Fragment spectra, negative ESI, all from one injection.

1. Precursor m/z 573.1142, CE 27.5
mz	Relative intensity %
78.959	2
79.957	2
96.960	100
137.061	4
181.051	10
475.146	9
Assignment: No confident match or formula.

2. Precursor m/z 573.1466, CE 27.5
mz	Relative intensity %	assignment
59.014	3
78.959	3
83.014	2
96.960	100	HO4S-
98.956	2
137.061	4	C8H9O2-
148.053	10	C4H7FN3O2-
163.077	4
177.056	4
181.051	11
207.066	6
245.083	2
251.056	13
291.052	3
333.062	6
351.073	3
413.110	5
475.146	12	C22H24FN4O5S-
495.116	3
Assignment: Level 4: C23H28F2N4O9S | [M-H]-.

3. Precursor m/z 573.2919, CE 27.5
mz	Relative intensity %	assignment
55.019	2
59.014	45	C2H3O2-
71.014	41	C3H3O2-
72.993	2
73.030	9	C3H5O2-
83.014	4
85.030	13	C4H5O2-
89.025	24	C3H5O3-
99.009	3	C4H3O3-
101.025	27	C4H5O3-
111.009	4
113.025	12	C5H5O3-
125.024	4
131.035	9	C5H7O4-
149.045	12	C5H9O5-
161.045	8	C6H9O5-
191.056	2	C7H11O6-
233.067	3	C9H13O7-
381.227	13
513.271	100	C26H41O10-
514.273	6
Assignment: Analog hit: a known compound | CC1(C)C2CC=C(COC3OC(COC4OCC(O)(CO)C4O)C(O)C(O)C3O)C1C2 | [M+CH3COO]- | delta +68.0626 | +C5H8. So [M+CH3COO]- of C26H42O10. Treat the relationship as a lead only.

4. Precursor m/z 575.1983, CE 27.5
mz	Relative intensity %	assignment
57.034	5	C3H5O-
59.014	68	C2H3O2-
71.014	32	C3H3O2-
72.993	5	C2HO3-
73.029	5	C3H5O2-
78.959	10
83.014	5	C4H3O2-
85.030	17	C4H5O2-
89.024	6	C3H5O3-
93.035	5	C6H5O-
96.960	66
96.970	15
101.024	21	C4H5O3-
112.017	6
113.025	17	C5H5O3-
165.092	75	C10H13O2-
173.046	5	C7H9O5-
191.056	18	C7H11O6-
309.135	100	C16H21O6-
310.137	8
327.145	96	C16H23O7-
369.156	84	C18H25O8-
Assignment: Tentative composition C25H35O15-. (p = 0.83).

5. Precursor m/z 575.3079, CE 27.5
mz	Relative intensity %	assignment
55.019	3
59.014	40	C2H3O2-
61.988	27
70.001	3
71.014	32	C3H3O2-
72.993	3
73.030	11	C3H5O2-
83.014	7	C4H3O2-
85.030	13	C4H5O2-
89.024	18	C3H5O3-
99.009	3
101.025	25	C4H5O3-
111.009	3
113.025	11	C5H5O3-
125.024	2
131.035	8	C5H7O4-
149.045	3
161.046	7	C6H9O5-
375.212	2
383.244	21	C21H35O6-
515.286	100	C26H43O10-
516.289	6
Assignment: The ion is C28H47O12-. (p = 0.99).

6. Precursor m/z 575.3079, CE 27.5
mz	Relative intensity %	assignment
55.019	3
59.014	40	C2H3O2-
61.988	27
70.001	3
71.014	32	C3H3O2-
72.993	3
73.030	11	C3H5O2-
83.014	7	C4H3O2-
85.030	13	C4H5O2-
89.024	18	C3H5O3-
99.009	3
101.025	25	C4H5O3-
111.009	3
113.025	11	C5H5O3-
125.024	2
131.035	8	C5H7O4-
149.045	3
161.046	7	C6H9O5-
375.212	2
383.244	21	C21H35O6-
515.286	100	C26H43O10-
516.289	6
Assignment: The ion is C28H47O12-. (p = 0.99).

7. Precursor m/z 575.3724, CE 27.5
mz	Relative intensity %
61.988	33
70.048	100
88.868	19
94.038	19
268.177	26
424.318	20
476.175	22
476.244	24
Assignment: No confident match or formula.

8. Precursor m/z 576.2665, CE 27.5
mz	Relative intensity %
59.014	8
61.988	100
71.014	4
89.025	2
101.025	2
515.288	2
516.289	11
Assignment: Not annotated.

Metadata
Source given for the study: Ilex latifolia
Acquired on: Q Exactive
Title: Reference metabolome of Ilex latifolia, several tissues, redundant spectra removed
